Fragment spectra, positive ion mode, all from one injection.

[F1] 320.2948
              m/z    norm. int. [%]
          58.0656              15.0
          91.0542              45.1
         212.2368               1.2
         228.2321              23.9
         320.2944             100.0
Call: C21H38NO+; most likely C21H38NO as [M]+. No structure assigned. Likely class: Benzene and substituted derivatives. Elutes at 4.5 min.
Chance of each structure for C21H38NO [M]+: benzyl-(12-hydroxydodecyl)-dimethylazanium, C[N+](C)(CCCCCCCCCCCCO)Cc1ccccc1, p=0.48; benzyl-(2-hydroxydodecyl)-dimethylazanium, CCCCCCCCCCC(O)C[N+](C)(C)Cc1ccccc1, p=0.12; benzyl-(11-hydroxydodecyl)-dimethylazanium, CC(O)CCCCCCCCCC[N+](C)(C)Cc1ccccc1, p=0.10; none of these, p=0.30
Fragment ions: 320.2944 = C21H38NO+ precursor; 228.2321 = C14H30NO+ loss of C7H8; 91.0542 = C7H7+; 58.0656 = C3H8N+

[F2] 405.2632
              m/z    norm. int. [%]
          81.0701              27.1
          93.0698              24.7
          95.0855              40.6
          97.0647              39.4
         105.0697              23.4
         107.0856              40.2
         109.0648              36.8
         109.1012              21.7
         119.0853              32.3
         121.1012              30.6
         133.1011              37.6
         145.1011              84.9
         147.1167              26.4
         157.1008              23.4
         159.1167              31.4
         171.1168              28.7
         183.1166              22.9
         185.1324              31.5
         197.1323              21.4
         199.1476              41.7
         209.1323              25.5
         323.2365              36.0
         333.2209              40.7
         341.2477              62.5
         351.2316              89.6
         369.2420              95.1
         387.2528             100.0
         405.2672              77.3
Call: Tentative: 3a-7,12-diketo-cholanic-acid (C24H36O5, [M+H]+), CC(CCC(=O)O)C1CCC2C3C(=O)CC4CC(O)CCC4(C)C3CC(=O)C12C, or a close isomer. Elutes at 4.5 min.
Fragment ions: 405.2672 = C24H37O5+ precursor; 387.2528 = C24H35O4+ loss of H2O; 369.2420 = C24H33O3+ loss of 2 H2O; 351.2316 = C24H31O2+ loss of 3 H2O; 341.2477 = C23H33O2+ loss of CH2O2 + H2O; 333.2209 = C24H29O+ loss of H8O4; 323.2365 = C23H31O+ loss of CH6O4; 209.1323 = C16H17+; 199.1476 = C15H19+; 197.1323 = C15H17+; 185.1324 = C14H17+; 183.1166 = C14H15+; 171.1168 = C13H15+; 159.1167 = C12H15+; 157.1008 = C12H13+; 147.1167 = C11H15+; 145.1011 = C11H13+; 133.1011 = C10H13+; 119.0853 = C9H11+; 109.1012 = C8H13+; 107.0856 = C8H11+; 105.0697 = C8H9+; 95.0855 = C7H11+; 93.0698 = C7H9+

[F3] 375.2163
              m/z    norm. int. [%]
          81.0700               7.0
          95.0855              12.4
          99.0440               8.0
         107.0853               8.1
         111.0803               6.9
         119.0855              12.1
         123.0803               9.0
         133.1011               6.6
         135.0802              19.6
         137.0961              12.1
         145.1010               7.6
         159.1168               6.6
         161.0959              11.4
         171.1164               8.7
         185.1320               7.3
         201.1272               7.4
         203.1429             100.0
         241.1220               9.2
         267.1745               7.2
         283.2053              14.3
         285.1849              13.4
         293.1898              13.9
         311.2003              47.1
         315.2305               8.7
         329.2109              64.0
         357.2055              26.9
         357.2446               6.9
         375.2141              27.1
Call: Composition C22H31O5+; not identified further. Elutes at 4.5 min.
Fragment ions: 375.2141 = C22H31O5+ precursor; 357.2055 = C22H29O4+ loss of H2O; 329.2109 = C21H29O3+ loss of CH2O2; 311.2003 = C21H27O2+ loss of CH2O2 + H2O; 293.1898 = C21H25O+ loss of CH6O4; 285.1849 = C19H25O2+ loss of C3H6O3; 283.2053 = C20H27O+ loss of C2H4O4; 267.1745 = C19H23O+; 241.1220 = C16H17O2+; 203.1429 = C14H19O+; 201.1272 = C14H17O+; 185.1320 = C14H17+; 171.1164 = C13H15+; 161.0959 = C11H13O+; 159.1168 = C12H15+; 145.1010 = C11H13+; 137.0961 = C9H13O+; 135.0802 = C9H11O+; 133.1011 = C10H13+; 123.0803 = C8H11O+; 119.0855 = C9H11+; 111.0803 = C7H11O+; 107.0853 = C8H11+; 99.0440 = C5H7O2+; 95.0855 = C7H11+; 81.0700 = C6H9+

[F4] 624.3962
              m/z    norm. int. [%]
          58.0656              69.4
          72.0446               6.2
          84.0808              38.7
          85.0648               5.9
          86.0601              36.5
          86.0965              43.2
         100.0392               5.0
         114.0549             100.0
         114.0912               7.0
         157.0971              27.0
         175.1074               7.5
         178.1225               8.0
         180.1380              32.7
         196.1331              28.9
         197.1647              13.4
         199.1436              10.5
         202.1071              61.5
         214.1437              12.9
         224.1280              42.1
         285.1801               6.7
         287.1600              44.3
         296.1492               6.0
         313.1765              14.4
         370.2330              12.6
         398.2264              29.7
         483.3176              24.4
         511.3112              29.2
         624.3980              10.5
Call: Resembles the [M+H]+ spectrum of Destruxin C (CCC(C)C1NC(=O)C2CCCN2C(=O)C(CC(C)CO)OC(=O)CCNC(=O)C(C)N(C)C(=O)C(C(C)C)N(C)C1=O, m/z 610.3810); the precursor differs by +CH2. 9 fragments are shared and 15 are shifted. Ion C31H54N5O8+, neutral C31H53N5O8. Treat the relationship as a lead only. Elutes at 4.5 min.
Fragment ions: 624.3980 = C31H54N5O8+ precursor; 511.3112 = C25H43N4O7+; 483.3176 = C24H43N4O6+; 370.2330 = C18H32N3O5+; 313.1765 = C15H25N2O5+; 287.1600 = C13H23N2O5+; 224.1280 = C12H18NO3+; 202.1071 = C9H16NO4+; 199.1436 = C10H19N2O2+; 197.1647 = C11H21N2O+; 196.1331 = C11H18NO2+; 180.1380 = C11H18NO+; 175.1074 = C7H15N2O3+; 157.0971 = C7H13N2O2+; 114.0549 = C5H8NO2+; 86.0965 = C5H12N+; 86.0601 = C4H8NO+; 84.0808 = C5H10N+; 58.0656 = C3H8N+

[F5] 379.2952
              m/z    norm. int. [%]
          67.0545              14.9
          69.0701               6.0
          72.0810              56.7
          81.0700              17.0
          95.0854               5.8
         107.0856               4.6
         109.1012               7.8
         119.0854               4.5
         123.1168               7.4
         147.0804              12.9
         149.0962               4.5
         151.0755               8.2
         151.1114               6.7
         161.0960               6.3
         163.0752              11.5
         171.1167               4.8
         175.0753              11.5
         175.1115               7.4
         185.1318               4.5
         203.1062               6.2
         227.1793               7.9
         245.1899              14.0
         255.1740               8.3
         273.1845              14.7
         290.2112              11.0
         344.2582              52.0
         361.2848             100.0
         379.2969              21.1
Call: C22H39N2O3+; most likely C22H38N2O3 as [M+H]+. No structure assigned. Elutes at 4.6 min.
Fragment ions: 379.2969 = C22H39N2O3+ precursor; 361.2848 = C22H37N2O2+ loss of H2O; 344.2582 = C22H34NO2+ loss of H2O + NH3; 290.2112 = C18H28NO2+ loss of C4H11NO; 245.1899 = C17H25O+; 203.1062 = C13H15O2+; 185.1318 = C14H17+; 175.1115 = C12H15O+; 175.0753 = C11H11O2+; 171.1167 = C13H15+; 163.0752 = C10H11O2+; 161.0960 = C11H13O+; 151.1114 = C10H15O+; 151.0755 = C9H11O2+; 149.0962 = C10H13O+; 147.0804 = C10H11O+; 123.1168 = C9H15+; 119.0854 = C9H11+; 109.1012 = C8H13+; 107.0856 = C8H11+; 95.0854 = C7H11+; 81.0700 = C6H9+; 72.0810 = C4H10N+; 69.0701 = C5H9+; 67.0545 = C5H7+

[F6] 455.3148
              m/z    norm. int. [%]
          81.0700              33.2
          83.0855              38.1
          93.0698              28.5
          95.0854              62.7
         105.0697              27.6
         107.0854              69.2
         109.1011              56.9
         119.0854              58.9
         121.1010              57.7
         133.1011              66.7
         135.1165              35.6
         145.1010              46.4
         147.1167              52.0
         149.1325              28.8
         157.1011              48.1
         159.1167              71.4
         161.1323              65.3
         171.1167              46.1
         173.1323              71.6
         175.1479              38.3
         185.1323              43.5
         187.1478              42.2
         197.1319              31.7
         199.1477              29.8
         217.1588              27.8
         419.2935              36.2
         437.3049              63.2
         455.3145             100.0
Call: Level 3: related to the [M+H-H2O]+ ion of Asiatic Acid, CC1CCC2(C(=O)O)CCC3(C)C(=CCC4C5(C)CC(O)C(O)C(C)(CO)C5CCC43C)C2C1C, with -CH4 (-16.0313 Da). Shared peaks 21, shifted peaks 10. Ion formula C29H43O4+. The scaffold is a hypothesis. Elutes at 4.6 min.
Fragment ions: 455.3145 = C29H43O4+ precursor; 437.3049 = C29H41O3+ loss of H2O; 419.2935 = C29H39O2+ loss of 2 H2O; 199.1477 = C15H19+; 197.1319 = C15H17+; 187.1478 = C14H19+; 185.1323 = C14H17+; 175.1479 = C13H19+; 173.1323 = C13H17+; 171.1167 = C13H15+; 161.1323 = C12H17+; 159.1167 = C12H15+; 157.1011 = C12H13+; 149.1325 = C11H17+; 147.1167 = C11H15+; 145.1010 = C11H13+; 135.1165 = C10H15+; 133.1011 = C10H13+; 119.0854 = C9H11+; 109.1011 = C8H13+; 107.0854 = C8H11+; 105.0697 = C8H9+; 95.0854 = C7H11+; 93.0698 = C7H9+; 81.0700 = C6H9+

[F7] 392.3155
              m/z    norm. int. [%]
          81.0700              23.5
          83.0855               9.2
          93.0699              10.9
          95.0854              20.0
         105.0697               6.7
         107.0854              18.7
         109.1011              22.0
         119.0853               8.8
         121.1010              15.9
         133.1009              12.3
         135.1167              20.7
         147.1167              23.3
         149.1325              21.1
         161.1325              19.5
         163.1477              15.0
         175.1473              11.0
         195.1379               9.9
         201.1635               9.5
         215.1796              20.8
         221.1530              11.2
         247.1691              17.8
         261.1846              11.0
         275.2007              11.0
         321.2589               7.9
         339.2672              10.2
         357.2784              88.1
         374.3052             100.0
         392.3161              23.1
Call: Composition C24H42NO3+; not identified further. Elutes at 4.6 min.
Fragment ions: 392.3161 = C24H42NO3+ precursor; 374.3052 = C24H40NO2+ loss of H2O; 357.2784 = C24H37O2+ loss of H2O + NH3; 339.2672 = C24H35O+ loss of 2 H2O + NH3; 275.2007 = C18H27O2+; 261.1846 = C17H25O2+; 247.1691 = C16H23O2+; 221.1530 = C14H21O2+; 215.1796 = C16H23+; 201.1635 = C15H21+; 195.1379 = C12H19O2+; 175.1473 = C13H19+; 163.1477 = C12H19+; 161.1325 = C12H17+; 149.1325 = C11H17+; 147.1167 = C11H15+; 135.1167 = C10H15+; 133.1009 = C10H13+; 119.0853 = C9H11+; 109.1011 = C8H13+; 107.0854 = C8H11+; 105.0697 = C8H9+; 95.0854 = C7H11+; 93.0699 = C7H9+; 83.0855 = C6H11+; 81.0700 = C6H9+

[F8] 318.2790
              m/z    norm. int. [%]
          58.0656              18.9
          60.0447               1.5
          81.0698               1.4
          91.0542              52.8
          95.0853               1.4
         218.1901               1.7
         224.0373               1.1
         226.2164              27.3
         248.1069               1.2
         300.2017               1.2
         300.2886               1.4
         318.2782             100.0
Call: Composition C21H36NO+; not identified further. Likely class: Benzene and substituted derivatives. Elutes at 4.6 min.
Fragment ions: 318.2782 = C21H36NO+ precursor; 226.2164 = C14H28NO+ loss of C7H8; 91.0542 = C7H7+; 58.0656 = C3H8N+

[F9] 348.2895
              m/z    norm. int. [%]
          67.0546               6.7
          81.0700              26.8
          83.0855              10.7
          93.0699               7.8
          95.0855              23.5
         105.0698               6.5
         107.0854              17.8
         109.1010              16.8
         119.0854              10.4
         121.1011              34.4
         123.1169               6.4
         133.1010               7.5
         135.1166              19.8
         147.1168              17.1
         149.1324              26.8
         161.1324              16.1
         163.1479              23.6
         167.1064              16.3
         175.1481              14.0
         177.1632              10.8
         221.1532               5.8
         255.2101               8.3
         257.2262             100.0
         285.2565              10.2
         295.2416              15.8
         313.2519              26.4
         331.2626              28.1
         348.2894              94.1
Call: Composition C22H38NO2+; not identified further. Likely class: Steroids and steroid derivatives. Elutes at 4.6 min.
Fragment ions: 348.2894 = C22H38NO2+ precursor; 331.2626 = C22H35O2+ loss of NH3; 313.2519 = C22H33O+ loss of H2O + NH3; 295.2416 = C22H31+ loss of 2 H2O + NH3; 285.2565 = C21H33+ loss of CH5NO2; 257.2262 = C19H29+ loss of C3H9NO2; 255.2101 = C19H27+ loss of C3H11NO2; 221.1532 = C14H21O2+; 177.1632 = C13H21+; 175.1481 = C13H19+; 167.1064 = C10H15O2+; 163.1479 = C12H19+; 161.1324 = C12H17+; 149.1324 = C11H17+; 147.1168 = C11H15+; 135.1166 = C10H15+; 133.1010 = C10H13+; 123.1169 = C9H15+; 119.0854 = C9H11+; 109.1010 = C8H13+; 107.0854 = C8H11+; 105.0698 = C8H9+; 95.0855 = C7H11+; 93.0699 = C7H9+; 83.0855 = C6H11+; 81.0700 = C6H9+; 67.0546 = C5H7+

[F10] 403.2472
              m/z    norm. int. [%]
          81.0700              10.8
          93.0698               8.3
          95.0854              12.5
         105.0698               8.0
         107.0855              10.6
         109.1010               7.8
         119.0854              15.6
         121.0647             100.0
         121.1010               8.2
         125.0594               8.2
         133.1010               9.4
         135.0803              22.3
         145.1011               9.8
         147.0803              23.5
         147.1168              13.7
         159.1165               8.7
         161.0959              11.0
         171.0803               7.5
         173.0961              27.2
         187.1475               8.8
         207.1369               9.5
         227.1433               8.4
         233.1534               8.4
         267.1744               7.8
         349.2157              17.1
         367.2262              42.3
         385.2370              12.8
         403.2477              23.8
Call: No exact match. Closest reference: Gitoxigenin, CC12CCC(O)CC1CCC1C2CCC2(C)C(C3=CC(=O)OC3)C(O)CC12O ([M+H-H2O]+ 373.2373), shifted by +30.0106 (+CH2O). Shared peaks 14, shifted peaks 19. That gives C24H35O5+. The link is tentative. Elutes at 4.6 min.
Fragment ions: 403.2477 = C24H35O5+ precursor; 385.2370 = C24H33O4+ loss of H2O; 367.2262 = C24H31O3+ loss of 2 H2O; 349.2157 = C24H29O2+ loss of 3 H2O; 227.1433 = C16H19O+; 173.0961 = C12H13O+; 171.0803 = C12H11O+; 161.0959 = C11H13O+; 159.1165 = C12H15+; 147.1168 = C11H15+; 147.0803 = C10H11O+; 145.1011 = C11H13+; 135.0803 = C9H11O+; 133.1010 = C10H13+; 121.0647 = C8H9O+; 119.0854 = C9H11+; 109.1010 = C8H13+; 107.0855 = C8H11+; 105.0698 = C8H9+; 95.0854 = C7H11+; 93.0698 = C7H9+; 81.0700 = C6H9+

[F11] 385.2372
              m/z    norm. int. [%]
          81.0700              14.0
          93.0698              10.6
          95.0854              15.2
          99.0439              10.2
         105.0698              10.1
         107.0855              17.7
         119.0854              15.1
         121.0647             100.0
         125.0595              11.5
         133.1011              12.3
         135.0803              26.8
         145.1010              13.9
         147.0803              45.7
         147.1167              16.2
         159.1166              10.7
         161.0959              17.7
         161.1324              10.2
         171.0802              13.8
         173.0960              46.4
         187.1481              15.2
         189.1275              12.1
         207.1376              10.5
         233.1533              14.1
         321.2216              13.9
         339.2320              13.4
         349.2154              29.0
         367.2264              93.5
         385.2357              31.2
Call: C24H33O4+; most likely C24H32O4 as [M+H]+. No structure assigned. Likely class: Steroids and steroid derivatives. Elutes at 4.7 min.
Chance of each structure for C24H32O4 [M+H]+: CC(C=CC(=O)O)C1CCC2C3CCC4=CC(=O)C=CC4(C)C3CC(O)C12C, p=0.10; CC12C=CC(=O)C=C1CCC1C2CCC2(C)C1C1CCC1C2(O)CCC(=O)O, p=0.09; CC(=O)C1(C(C)C(=O)O)CCC2C3CCC4=CC(=O)C=CC4(C)C3CCC21C, p=0.03; none of these, p=0.78
Fragment ions: 385.2357 = C24H33O4+ precursor; 367.2264 = C24H31O3+ loss of H2O; 349.2154 = C24H29O2+ loss of 2 H2O; 339.2320 = C23H31O2+ loss of CH2O2; 321.2216 = C23H29O+ loss of CH2O2 + H2O; 233.1533 = C15H21O2+; 207.1376 = C13H19O2+; 189.1275 = C13H17O+; 187.1481 = C14H19+; 173.0960 = C12H13O+; 171.0802 = C12H11O+; 161.1324 = C12H17+; 161.0959 = C11H13O+; 159.1166 = C12H15+; 147.1167 = C11H15+; 147.0803 = C10H11O+; 145.1010 = C11H13+; 135.0803 = C9H11O+; 133.1011 = C10H13+; 125.0595 = C7H9O2+; 121.0647 = C8H9O+; 119.0854 = C9H11+; 107.0855 = C8H11+; 105.0698 = C8H9+; 99.0439 = C5H7O2+; 95.0854 = C7H11+; 93.0698 = C7H9+; 81.0700 = C6H9+

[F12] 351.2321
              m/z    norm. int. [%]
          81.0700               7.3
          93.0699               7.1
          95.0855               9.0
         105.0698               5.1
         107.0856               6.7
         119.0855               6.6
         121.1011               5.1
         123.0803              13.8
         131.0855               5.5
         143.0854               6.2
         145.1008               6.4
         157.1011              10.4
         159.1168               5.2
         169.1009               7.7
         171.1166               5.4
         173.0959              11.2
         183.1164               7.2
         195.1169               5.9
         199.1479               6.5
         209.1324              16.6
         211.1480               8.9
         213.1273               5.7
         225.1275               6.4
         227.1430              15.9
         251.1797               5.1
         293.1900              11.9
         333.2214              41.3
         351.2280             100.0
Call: No confident match or formula. Elutes at 4.7 min.

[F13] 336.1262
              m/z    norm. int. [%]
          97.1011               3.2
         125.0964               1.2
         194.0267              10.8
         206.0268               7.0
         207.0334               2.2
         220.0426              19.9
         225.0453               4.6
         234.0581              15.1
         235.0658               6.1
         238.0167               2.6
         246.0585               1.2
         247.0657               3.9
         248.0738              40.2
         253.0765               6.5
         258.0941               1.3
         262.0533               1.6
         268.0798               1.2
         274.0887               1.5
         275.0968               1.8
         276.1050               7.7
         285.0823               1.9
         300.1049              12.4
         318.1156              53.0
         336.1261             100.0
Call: C17H22NO4S+; most likely C17H21NO4S as [M+H]+. No structure assigned. Elutes at 4.7 min.
Fragment ions: 336.1261 = C17H22NO4S+ precursor; 318.1156 = C17H20NO3S+ loss of H2O; 300.1049 = C17H18NO2S+ loss of 2 H2O; 276.1050 = C15H18NO2S+ loss of C2H4O2; 253.0765 = C12H15NO3S+•; 248.0738 = C13H14NO2S+ loss of C4H8O2; 238.0167 = C10H8NO4S+ loss of C7H14; 235.0658 = C12H13NO2S+•; 234.0581 = C12H12NO2S+; 220.0426 = C11H10NO2S+; 206.0268 = C10H8NO2S+; 194.0267 = C9H8NO2S+; 97.1011 = C7H13+

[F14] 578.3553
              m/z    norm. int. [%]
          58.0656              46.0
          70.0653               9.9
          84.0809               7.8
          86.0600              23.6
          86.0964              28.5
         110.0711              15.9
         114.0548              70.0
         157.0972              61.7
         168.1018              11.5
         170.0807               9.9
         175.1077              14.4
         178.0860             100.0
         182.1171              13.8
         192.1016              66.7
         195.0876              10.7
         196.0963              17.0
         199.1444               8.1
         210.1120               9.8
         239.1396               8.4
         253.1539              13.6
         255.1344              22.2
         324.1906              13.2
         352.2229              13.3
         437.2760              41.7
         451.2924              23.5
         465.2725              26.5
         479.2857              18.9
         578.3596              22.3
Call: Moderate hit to destruxin A, C=CCC1OC(=O)CCNC(=O)C(C)N(C)C(=O)C(C(C)C)N(C)C(=O)C(C(C)CC)NC(=O)C2CCCN2C1=O; C29H47N5O7 as [M+H]+. The formula is firmer than the structure. Elutes at 4.7 min.
Fragment ions: 578.3596 = C29H48N5O7+ precursor; 437.2760 = C22H37N4O5+; 352.2229 = C18H30N3O4+; 324.1906 = C16H26N3O4+; 255.1344 = C12H19N2O4+; 239.1396 = C12H19N2O3+; 199.1444 = C10H19N2O2+; 196.0963 = C10H14NO3+; 178.0860 = C10H12NO2+; 175.1077 = C7H15N2O3+; 170.0807 = C8H12NO3+; 168.1018 = C9H14NO2+; 157.0972 = C7H13N2O2+; 114.0548 = C5H8NO2+; 86.0964 = C5H12N+; 86.0600 = C4H8NO+; 70.0653 = C4H8N+; 58.0656 = C3H8N+

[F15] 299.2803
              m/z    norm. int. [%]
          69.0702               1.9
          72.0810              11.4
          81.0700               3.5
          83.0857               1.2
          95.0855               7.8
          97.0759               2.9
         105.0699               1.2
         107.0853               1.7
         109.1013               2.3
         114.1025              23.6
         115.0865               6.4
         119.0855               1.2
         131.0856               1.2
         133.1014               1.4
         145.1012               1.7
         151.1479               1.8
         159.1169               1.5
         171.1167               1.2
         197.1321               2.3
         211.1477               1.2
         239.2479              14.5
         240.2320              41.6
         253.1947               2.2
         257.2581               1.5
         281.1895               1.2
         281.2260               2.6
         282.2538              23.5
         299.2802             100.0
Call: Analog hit: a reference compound | CCCCCCCCCCCCCCC(=O)NCCCCN=C(N)N | [M+H]+ | delta -56.0626 | -C4H8. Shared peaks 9, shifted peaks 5. Likely C16H34N4O, observed as [M+H]+. Likely change: C4H8 fewer (shorter chain). The link is tentative. Elutes at 4.7 min.
Fragment ions: 299.2802 = C16H35N4O+ precursor; 282.2538 = C16H32N3O+ loss of NH3; 257.2581 = C15H33N2O+ loss of CH2N2; 240.2320 = C15H30NO+ loss of CH5N3; 239.2479 = C15H31N2+ loss of CH4N2O; 115.0865 = C5H11N2O+; 114.1025 = C5H12N3+; 109.1013 = C8H13+; 97.0759 = C5H9N2+; 95.0855 = C7H11+; 83.0857 = C6H11+; 81.0700 = C6H9+; 72.0810 = C4H10N+; 69.0702 = C5H9+

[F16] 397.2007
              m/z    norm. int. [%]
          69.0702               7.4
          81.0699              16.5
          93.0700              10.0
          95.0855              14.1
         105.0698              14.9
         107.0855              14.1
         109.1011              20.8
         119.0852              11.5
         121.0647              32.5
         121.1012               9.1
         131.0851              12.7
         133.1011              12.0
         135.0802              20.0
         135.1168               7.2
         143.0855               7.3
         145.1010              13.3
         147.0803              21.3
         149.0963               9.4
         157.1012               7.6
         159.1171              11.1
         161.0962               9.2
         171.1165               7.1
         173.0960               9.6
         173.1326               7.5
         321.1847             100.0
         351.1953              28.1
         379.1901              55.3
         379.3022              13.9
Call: Composition C24H29O5+; not identified further. Elutes at 4.8 min.
Fragment ions: 379.1901 = C24H27O4+ loss of H2O; 351.1953 = C23H27O3+ loss of CH2O2; 321.1847 = C22H25O2+ loss of C2H4O3; 173.1326 = C13H17+; 173.0960 = C12H13O+; 171.1165 = C13H15+; 161.0962 = C11H13O+; 159.1171 = C12H15+; 157.1012 = C12H13+; 149.0963 = C10H13O+; 147.0803 = C10H11O+; 145.1010 = C11H13+; 143.0855 = C11H11+; 135.1168 = C10H15+; 135.0802 = C9H11O+; 133.1011 = C10H13+; 131.0851 = C10H11+; 121.0647 = C8H9O+; 119.0852 = C9H11+; 109.1011 = C8H13+; 107.0855 = C8H11+; 105.0698 = C8H9+; 95.0855 = C7H11+; 93.0700 = C7H9+; 81.0699 = C6H9+; 69.0702 = C5H9+

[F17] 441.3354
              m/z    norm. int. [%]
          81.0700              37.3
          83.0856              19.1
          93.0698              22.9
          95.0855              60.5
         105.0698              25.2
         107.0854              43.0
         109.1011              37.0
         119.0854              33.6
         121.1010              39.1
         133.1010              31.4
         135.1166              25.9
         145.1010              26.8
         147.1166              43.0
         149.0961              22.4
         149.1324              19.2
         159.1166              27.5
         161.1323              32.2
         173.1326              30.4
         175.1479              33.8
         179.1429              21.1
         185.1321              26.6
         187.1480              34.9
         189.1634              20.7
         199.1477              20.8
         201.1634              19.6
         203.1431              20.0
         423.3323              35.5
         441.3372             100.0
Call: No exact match. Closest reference: Trametenolic acid, CC(C)=CCCC(C(=O)O)C1CCC2(C)C3=C(CCC12C)C1(C)CCC(O)C(C)(C)C1CC3 ([M+H-H2O]+ 439.3571), shifted by +1.9793 (+O -CH2). (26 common, 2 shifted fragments) Ion formula C29H45O3+. The scaffold is a hypothesis. Elutes at 4.8 min.
Fragment ions: 441.3372 = C29H45O3+ precursor; 203.1431 = C14H19O+; 201.1634 = C15H21+; 199.1477 = C15H19+; 189.1634 = C14H21+; 187.1480 = C14H19+; 185.1321 = C14H17+; 175.1479 = C13H19+; 173.1326 = C13H17+; 161.1323 = C12H17+; 159.1166 = C12H15+; 149.1324 = C11H17+; 149.0961 = C10H13O+; 147.1166 = C11H15+; 145.1010 = C11H13+; 135.1166 = C10H15+; 133.1010 = C10H13+; 119.0854 = C9H11+; 109.1011 = C8H13+; 107.0854 = C8H11+; 105.0698 = C8H9+; 95.0855 = C7H11+; 93.0698 = C7H9+; 83.0856 = C6H11+; 81.0700 = C6H9+

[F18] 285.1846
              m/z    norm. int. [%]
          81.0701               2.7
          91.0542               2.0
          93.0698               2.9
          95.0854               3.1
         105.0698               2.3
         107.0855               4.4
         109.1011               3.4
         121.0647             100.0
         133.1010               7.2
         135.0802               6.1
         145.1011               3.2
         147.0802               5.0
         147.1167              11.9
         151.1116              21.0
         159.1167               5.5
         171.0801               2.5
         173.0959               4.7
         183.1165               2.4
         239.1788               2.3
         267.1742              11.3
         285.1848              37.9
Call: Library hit: Androsta-1,4-Dien-3,17-Dione; C19H24O2; [M+H]+; CC12C=CC(=O)C=C1CCC1C2CCC2(C)C(=O)CCC12. Elutes at 4.8 min.
Fragment ions: 285.1848 = C19H25O2+ precursor; 267.1742 = C19H23O+ loss of H2O; 173.0959 = C12H13O+; 171.0801 = C12H11O+; 159.1167 = C12H15+; 151.1116 = C10H15O+; 147.1167 = C11H15+; 147.0802 = C10H11O+; 145.1011 = C11H13+; 135.0802 = C9H11O+; 133.1010 = C10H13+; 121.0647 = C8H9O+; 109.1011 = C8H13+; 107.0855 = C8H11+; 105.0698 = C8H9+; 95.0854 = C7H11+; 93.0698 = C7H9+; 91.0542 = C7H7+; 81.0701 = C6H9+

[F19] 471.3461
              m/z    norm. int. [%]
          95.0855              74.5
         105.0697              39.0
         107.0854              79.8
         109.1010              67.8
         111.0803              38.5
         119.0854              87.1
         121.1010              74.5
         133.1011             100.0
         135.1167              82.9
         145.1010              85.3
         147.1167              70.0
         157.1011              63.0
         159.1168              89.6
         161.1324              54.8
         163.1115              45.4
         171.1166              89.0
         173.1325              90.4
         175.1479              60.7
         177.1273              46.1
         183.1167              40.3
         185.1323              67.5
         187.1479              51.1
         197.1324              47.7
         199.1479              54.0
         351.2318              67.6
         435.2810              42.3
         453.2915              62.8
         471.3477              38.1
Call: C30H47O4+; most likely C30H46O4 as [M+H]+. No structure assigned. Likely class: Prenol lipids. Elutes at 4.8 min.
Fragment ions: 471.3477 = C30H47O4+ precursor; 199.1479 = C15H19+; 197.1324 = C15H17+; 187.1479 = C14H19+; 185.1323 = C14H17+; 183.1167 = C14H15+; 177.1273 = C12H17O+; 175.1479 = C13H19+; 173.1325 = C13H17+; 171.1166 = C13H15+; 163.1115 = C11H15O+; 161.1324 = C12H17+; 159.1168 = C12H15+; 157.1011 = C12H13+; 147.1167 = C11H15+; 145.1010 = C11H13+; 135.1167 = C10H15+; 133.1011 = C10H13+; 119.0854 = C9H11+; 111.0803 = C7H11O+; 109.1010 = C8H13+; 107.0854 = C8H11+; 105.0697 = C8H9+; 95.0855 = C7H11+

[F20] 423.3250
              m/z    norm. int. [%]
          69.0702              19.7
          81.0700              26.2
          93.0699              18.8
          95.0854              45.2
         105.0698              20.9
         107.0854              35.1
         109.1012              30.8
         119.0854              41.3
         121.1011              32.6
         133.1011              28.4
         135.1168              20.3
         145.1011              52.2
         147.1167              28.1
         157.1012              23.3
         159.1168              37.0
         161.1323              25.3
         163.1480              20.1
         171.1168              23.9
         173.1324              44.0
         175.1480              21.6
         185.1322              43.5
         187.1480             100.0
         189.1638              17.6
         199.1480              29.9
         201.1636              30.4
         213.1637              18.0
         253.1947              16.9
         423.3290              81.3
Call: Unassigned. Elutes at 4.8 min.

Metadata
Source given for the study: environmental samples
Instrument: Q Exactive
Method: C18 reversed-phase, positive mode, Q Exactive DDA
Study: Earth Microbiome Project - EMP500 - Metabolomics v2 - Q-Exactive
